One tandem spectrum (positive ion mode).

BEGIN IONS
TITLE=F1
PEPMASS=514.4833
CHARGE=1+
55.0550 3
57.0708 56 C4H9+
58.0741 3
59.0613 45
71.0864 72 C5H11+
74.0973 100
83.0498 4
83.0863 4 C6H11+
85.1020 55 C6H13+
88.1127 12
91.9337 8
99.1176 4
101.0606 27 C5H9O2+
111.0449 33 C6H7O2+
113.1331 4 C8H17+
129.0550 48 C6H9O3+
147.0656 28 C6H11O4+
297.2440 21
311.2588 14
315.2540 3
329.2696 3
497.4583 15 C31H61O4+
END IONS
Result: Composition C31H64NO4+; not identified further. Likely class: Fatty Acyls. Confidence 0.98. RT = 208 s

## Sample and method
Organism or sample type: Homo sapiens
Acquired on: Q-Exactive
Preparation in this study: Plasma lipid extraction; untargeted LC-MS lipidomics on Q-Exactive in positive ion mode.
Method: positive mode LC-MS, Q-Exactive
Clinical group: early-stage lung cancer
Material: plasma
Dataset: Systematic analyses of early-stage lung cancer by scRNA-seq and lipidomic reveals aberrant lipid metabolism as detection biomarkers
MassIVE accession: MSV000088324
